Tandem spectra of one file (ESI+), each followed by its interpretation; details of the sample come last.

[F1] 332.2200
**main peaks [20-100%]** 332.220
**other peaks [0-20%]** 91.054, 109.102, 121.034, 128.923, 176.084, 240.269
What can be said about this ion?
Ion formula C18H31NNaO3+; adduct and structure open. Another ion of the same compound would help confirm this. tR 9.7 min.
Peak formulas, by exact mass: 91.054 C7H7+ | 109.102 C8H13+ | 332.220 C18H31NNaO3+ precursor

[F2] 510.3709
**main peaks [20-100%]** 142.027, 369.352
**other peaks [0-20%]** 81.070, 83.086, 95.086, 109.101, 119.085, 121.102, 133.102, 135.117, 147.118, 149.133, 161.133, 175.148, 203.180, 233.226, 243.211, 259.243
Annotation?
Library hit: CC(C)CCCC(C)C1CCC2C3CC=C4CC(OP(=O)(O)OCCN)CCC4(C)C3CCC12C; C29H52NO4P; [M+H]+. tR 9.8 min.
Peak formulas, by exact mass: 81.070 C6H9+ | 83.086 C6H11+ | 95.086 C7H11+ | 109.101 C8H13+ | 119.085 C9H11+ | 121.102 C9H13+ | 133.102 C10H13+ | 135.117 C10H15+ | 142.027 C2H9NO4P+ | 147.118 C11H15+ | 149.133 C11H17+ | 161.133 C12H17+ | 175.148 C13H19+ | 203.180 C15H23+ | 233.226 C17H29+ | 243.211 C18H27+ | 259.243 C19H31+ | 369.352 C27H45+ from *C1CCC2(C)C(=CCC3C2CCC2(C)C(C(C)CCCC(C)C)CCC32)C1

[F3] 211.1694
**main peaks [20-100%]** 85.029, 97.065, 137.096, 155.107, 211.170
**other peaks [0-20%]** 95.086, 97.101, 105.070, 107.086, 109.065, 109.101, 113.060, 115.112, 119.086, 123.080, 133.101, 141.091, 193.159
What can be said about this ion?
Ion formula C13H23O2+; adduct and structure open. tR 9.9 min.
Peak formulas, by exact mass: 85.029 C4H5O2+ loss of C9H18 | 95.086 C7H11+ loss of C6H12O2 | 97.065 C6H9O+ loss of C7H14O | 97.101 C7H13+ loss of C6H10O2 | 105.070 C8H9+ loss of C5H14O2 | 107.086 C8H11+ loss of C5H12O2 | 109.065 C7H9O+ loss of C6H14O | 109.101 C8H13+ loss of C5H10O2 | 113.060 C6H9O2+ loss of C7H14 | 115.112 C7H15O+ loss of C6H8O | 123.080 C8H11O+ loss of C5H12O | 133.101 C10H13+ loss of C3H10O2 | 137.096 C9H13O+ loss of C4H10O | 141.091 C8H13O2+ loss of C5H10 | 155.107 C9H15O2+ loss of C4H8 | 193.159 C13H21O+ loss of H2O | 211.170 C13H23O2+ precursor

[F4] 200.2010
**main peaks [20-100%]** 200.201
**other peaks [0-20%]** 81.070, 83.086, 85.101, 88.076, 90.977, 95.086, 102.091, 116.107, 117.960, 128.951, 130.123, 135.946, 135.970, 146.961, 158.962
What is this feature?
C12H26NO+; most likely C12H25NO as [M+H]+. No structure assigned. tR 10.1 min.
Possible structures for C12H25NO [M+H]+ (probability): Dodecanamide, CCCCCCCCCCCC(N)=O: 0.44 | N,N-Dimethyldecanamide, CCCCCCCCCC(=O)N(C)C: 0.05 | other: 0.51
Peak formulas, by exact mass: 81.070 C6H9+ loss of C6H17NO | 83.086 C6H11+ loss of C6H15NO | 85.101 C6H13+ loss of C6H13NO | 88.076 C4H10NO+ loss of C8H16 | 95.086 C7H11+ loss of C5H15NO | 102.091 C5H12NO+ loss of C7H14 | 116.107 C6H14NO+ loss of C6H12 | 130.123 C7H16NO+ loss of C5H10 | 200.201 C12H26NO+ precursor

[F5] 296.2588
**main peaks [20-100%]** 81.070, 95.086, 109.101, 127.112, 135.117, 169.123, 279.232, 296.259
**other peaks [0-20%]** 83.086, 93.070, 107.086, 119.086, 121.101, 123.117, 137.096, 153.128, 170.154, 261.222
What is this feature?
Ion formula C18H34NO2+; adduct and structure open. tR 10.2 min.
Peak formulas, by exact mass: 81.070 C6H9+ | 83.086 C6H11+ | 93.070 C7H9+ | 95.086 C7H11+ | 107.086 C8H11+ loss of C10H23NO2 | 109.101 C8H13+ loss of C10H21NO2 | 119.086 C9H11+ loss of C9H23NO2 | 121.101 C9H13+ loss of C9H21NO2 | 123.117 C9H15+ loss of C9H19NO2 | 127.112 C8H15O+ loss of C10H19NO | 135.117 C10H15+ loss of C8H19NO2 | 137.096 C9H13O+ loss of C9H21NO | 153.128 C10H17O+ loss of C8H17NO | 169.123 C10H17O2+ loss of C8H17N | 170.154 C10H20NO+ loss of C8H14O | 261.222 C18H29O+ loss of H2O + NH3 | 279.232 C18H31O2+ loss of NH3 | 296.259 C18H34NO2+ precursor

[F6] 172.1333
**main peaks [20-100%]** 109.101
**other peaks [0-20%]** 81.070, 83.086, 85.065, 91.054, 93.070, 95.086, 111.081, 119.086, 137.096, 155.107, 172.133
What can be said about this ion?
C9H18NO2+; most likely C9H14O2 as [M+NH4]+. No structure assigned. tR 10.7 min.
Peak formulas, by exact mass: 81.070 C6H9+ loss of C3H9NO2 | 83.086 C6H11+ loss of C3H7NO2 | 95.086 C7H11+ loss of C2H7NO2 | 109.101 C8H13+ loss of CH5NO2 | 119.086 C9H11+ loss of 2 H2O + NH3 | 137.096 C9H13O+ loss of H2O + NH3 | 155.107 C9H15O2+ loss of NH3 | 172.133 C9H18NO2+ precursor

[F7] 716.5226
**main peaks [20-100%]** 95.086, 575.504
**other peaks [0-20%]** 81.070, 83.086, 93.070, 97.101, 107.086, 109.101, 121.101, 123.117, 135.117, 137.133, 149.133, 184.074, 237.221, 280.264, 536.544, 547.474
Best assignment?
Ion formula C39H75NO8P+; adduct and structure open. Likely class: Glycerophospholipids. tR 10.8 min.
Peak formulas, by exact mass: 81.070 C6H9+ | 83.086 C6H11+ | 93.070 C7H9+ | 95.086 C7H11+ | 97.101 C7H13+ | 107.086 C8H11+ | 109.101 C8H13+ | 121.101 C9H13+ | 123.117 C9H15+ | 135.117 C10H15+ | 149.133 C11H17+ | 184.074 C5H15NO4P+ | 237.221 C16H29O+ | 280.264 C18H34NO+ | 547.474 C35H63O4+ loss of C4H12NO4P | 575.504 C37H67O4+ loss of C2H8NO4P

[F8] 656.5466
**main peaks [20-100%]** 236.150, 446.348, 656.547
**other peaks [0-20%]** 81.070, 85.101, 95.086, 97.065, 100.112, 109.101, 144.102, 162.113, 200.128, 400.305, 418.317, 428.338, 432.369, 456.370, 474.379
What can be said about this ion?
DGTS 28:0, C38H73NO7, [M+H]+; DGTS or DGTA betaine lipid by its class-specific fragments. tR 10.8 min.
Peak formulas, by exact mass: 95.086 C7H11+ | 100.112 C6H14N+ | 144.102 C7H14NO2+ | 162.113 C7H16NO3+ | 236.150 C10H22NO5+ | 428.338 C24H46NO5+ | 432.369 C24H50NO5+ | 446.348 C24H48NO6+ | 456.370 C26H50NO5+ | 474.379 C26H52NO6+ loss of C12H22O | 656.547 C38H74NO7+ precursor

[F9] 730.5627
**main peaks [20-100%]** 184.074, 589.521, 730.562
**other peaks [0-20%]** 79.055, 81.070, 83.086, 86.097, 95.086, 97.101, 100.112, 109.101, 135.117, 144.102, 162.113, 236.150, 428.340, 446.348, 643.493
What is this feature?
DGTS or DGTA betaine lipid; DGTS 34:5; C44H75NO7; [M+H]+. Sum composition; the individual chains are not resolved. tR 10.8 min.
Peak formulas, by exact mass: 79.055 C6H7+ | 81.070 C6H9+ | 83.086 C6H11+ | 95.086 C7H11+ | 97.101 C7H13+ | 100.112 C6H14N+ | 109.101 C8H13+ | 135.117 C10H15+ | 144.102 C7H14NO2+ | 162.113 C7H16NO3+ | 236.150 C10H22NO5+ | 446.348 C24H48NO6+ | 589.521 C38H69O4+ loss of C6H7NO3 | 643.493 C40H67O6+ loss of C4H9NO | 730.562 C44H76NO7+ precursor

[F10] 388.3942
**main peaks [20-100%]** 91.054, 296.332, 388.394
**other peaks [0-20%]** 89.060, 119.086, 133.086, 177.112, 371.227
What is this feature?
[M]+ of C27H50N: N-Benzyldimethylstearyl ammonium, CCCCCCCCCCCCCCCCCC[N+](C)(C)Cc1ccccc1, or an isomer much like it. Likely class: Benzene and substituted derivatives. tR 10.8 min.
Possible structures for C27H50N [M]+ (probability): N-Benzyldimethylstearyl ammonium, CCCCCCCCCCCCCCCCCC[N+](C)(C)Cc1ccccc1: 0.99 | other: 0.01
Peak formulas, by exact mass: 91.054 C7H7+ | 119.086 C9H11+ | 296.332 C20H42N+ loss of C7H8 | 388.394 C27H50N+ precursor

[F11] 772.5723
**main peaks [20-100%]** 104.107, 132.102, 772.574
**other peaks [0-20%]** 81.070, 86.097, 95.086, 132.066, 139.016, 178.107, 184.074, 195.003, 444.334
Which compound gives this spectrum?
Ion formula probably C46H78NO8+. tR 10.9 min.
Peak formulas, by exact mass: 86.097 C5H12N+ | 104.107 C5H14NO+ | 132.102 C6H14NO2+ | 178.107 C7H16NO4+ | 184.074 C9H12O4+• | 772.574 C46H78NO8+ precursor

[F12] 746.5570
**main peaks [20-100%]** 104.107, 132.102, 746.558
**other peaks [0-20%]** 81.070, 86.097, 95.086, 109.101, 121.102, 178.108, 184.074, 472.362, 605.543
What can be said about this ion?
C44H76NO8+; most likely C44H75NO8 as [M+H]+. No structure assigned. Likely class: Glycerolipids. tR 10.9 min.
Peak formulas, by exact mass: 86.097 C5H12N+ | 104.107 C5H14NO+ | 132.102 C6H14NO2+ | 746.558 C44H76NO8+ precursor

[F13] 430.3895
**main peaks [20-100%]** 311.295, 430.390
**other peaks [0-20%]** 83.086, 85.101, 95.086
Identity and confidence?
Ion formula C25H52NO4+; adduct and structure open. Likely class: Fatty Acyls. tR 10.9 min.
Possible structures for C25H52NO4 [M]+ (probability): bis(2-hydroxyethyl)-methyl-(2-octadecanoyloxyethyl)azanium, CCCCCCCCCCCCCCCCCC(=O)OCC[N+](C)(CCO)CCO: 0.26 | other: 0.74
Peak formulas, by exact mass: 311.295 C20H39O2+ loss of C5H13NO2 | 430.390 C25H52NO4+ precursor

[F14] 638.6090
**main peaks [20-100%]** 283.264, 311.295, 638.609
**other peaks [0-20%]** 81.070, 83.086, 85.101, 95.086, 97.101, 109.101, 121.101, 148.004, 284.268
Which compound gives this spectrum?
Ion formula C40H80NO4+; adduct and structure open. tR 11.0 min.
Peak formulas, by exact mass: 283.264 C18H35O2+ | 311.295 C20H39O2+ | 638.609 C40H80NO4+ precursor

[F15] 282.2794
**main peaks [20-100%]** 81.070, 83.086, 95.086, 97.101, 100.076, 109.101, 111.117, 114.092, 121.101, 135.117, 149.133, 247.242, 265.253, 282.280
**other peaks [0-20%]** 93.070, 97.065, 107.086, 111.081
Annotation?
Ion formula C18H36NO+; adduct and structure open. Likely class: Fatty Acyls. Possibly formed in the source. tR 11.2 min.
Peak formulas, by exact mass: 81.070 C6H9+ | 83.086 C6H11+ loss of C12H25NO | 93.070 C7H9+ loss of C11H27NO | 95.086 C7H11+ loss of C11H25NO | 97.065 C6H9O+ loss of C12H27N | 97.101 C7H13+ loss of C11H23NO | 100.076 C5H10NO+ loss of C13H26 | 107.086 C8H11+ loss of C10H25NO | 109.101 C8H13+ loss of C10H23NO | 111.081 C7H11O+ loss of C11H25N | 111.117 C8H15+ loss of C10H21NO | 114.092 C6H12NO+ loss of C12H24 | 121.101 C9H13+ loss of C9H23NO | 135.117 C10H15+ loss of C8H21NO | 149.133 C11H17+ loss of C7H19NO | 247.242 C18H31+ loss of H2O + NH3 | 265.253 C18H33O+ loss of NH3 | 282.280 C18H36NO+ precursor

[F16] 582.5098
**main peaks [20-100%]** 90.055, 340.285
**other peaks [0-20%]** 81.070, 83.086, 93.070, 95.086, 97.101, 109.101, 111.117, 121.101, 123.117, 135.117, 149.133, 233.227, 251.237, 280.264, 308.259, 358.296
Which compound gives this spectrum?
Ion formula C35H68NO5+; adduct and structure open. tR 11.3 min.
Peak formulas, by exact mass: 81.070 C6H9+ | 83.086 C6H11+ | 90.055 C3H8NO2+ | 95.086 C7H11+ | 97.101 C7H13+ | 121.101 C9H13+ | 135.117 C10H15+ | 233.227 C17H29+ | 280.264 C18H34NO+ | 340.285 C20H38NO3+ | 358.296 C20H40NO4+

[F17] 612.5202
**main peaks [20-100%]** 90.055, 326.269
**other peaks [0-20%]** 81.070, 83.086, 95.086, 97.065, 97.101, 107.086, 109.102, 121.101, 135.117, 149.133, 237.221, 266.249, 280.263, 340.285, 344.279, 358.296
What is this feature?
Ion formula probably C36H70NO6+. tR 11.4 min.
Peak formulas, by exact mass: 83.086 C6H11+ | 90.055 C3H8NO2+ | 95.086 C7H11+ | 97.101 C7H13+ | 121.101 C9H13+ | 135.117 C10H15+ | 237.221 C16H29O+ | 326.269 C19H36NO3+ | 340.285 C20H38NO3+ | 344.279 C19H38NO4+ | 358.296 C20H40NO4+

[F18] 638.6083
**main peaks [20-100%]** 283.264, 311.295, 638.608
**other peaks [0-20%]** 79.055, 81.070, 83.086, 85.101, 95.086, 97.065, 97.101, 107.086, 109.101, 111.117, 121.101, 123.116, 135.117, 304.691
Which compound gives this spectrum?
Ion formula C40H80NO4+; adduct and structure open. tR 11.5 min.
Peak formulas, by exact mass: 95.086 C7H11+ | 283.264 C18H35O2+ | 311.295 C20H39O2+ | 638.608 C40H80NO4+ precursor

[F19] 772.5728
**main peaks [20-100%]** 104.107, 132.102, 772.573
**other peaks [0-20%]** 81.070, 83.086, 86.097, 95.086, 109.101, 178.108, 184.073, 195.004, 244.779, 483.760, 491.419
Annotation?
Ion formula probably C46H78NO8+. tR 11.5 min.
Peak formulas, by exact mass: 86.097 C5H12N+ | 104.107 C5H14NO+ | 132.102 C6H14NO2+ | 772.573 C46H78NO8+ precursor

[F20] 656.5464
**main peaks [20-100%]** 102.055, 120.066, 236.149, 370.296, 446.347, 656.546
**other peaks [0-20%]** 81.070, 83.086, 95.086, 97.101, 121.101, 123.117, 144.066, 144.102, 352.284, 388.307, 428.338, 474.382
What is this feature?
DGTS 28:0, C38H73NO7, [M+H]+; DGTS or DGTA betaine lipid by its class-specific fragments. tR 11.5 min.
Peak formulas, by exact mass: 81.070 C6H9+ | 95.086 C7H11+ | 97.101 C7H13+ | 102.055 C4H8NO2+ | 120.066 C4H10NO3+ | 121.101 C9H13+ | 144.066 C6H10NO3+ | 144.102 C7H14NO2+ | 236.149 C10H22NO5+ | 352.284 C21H38NO3+ | 370.296 C21H40NO4+ | 388.307 C21H42NO5+ | 428.338 C24H46NO5+ | 446.347 C24H48NO6+ | 656.546 C38H74NO7+ precursor

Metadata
MS platform: Q Exactive
Preparation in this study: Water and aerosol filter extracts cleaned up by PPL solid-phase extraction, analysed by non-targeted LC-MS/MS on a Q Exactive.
Sample metadata: run type: pooled QC
Study: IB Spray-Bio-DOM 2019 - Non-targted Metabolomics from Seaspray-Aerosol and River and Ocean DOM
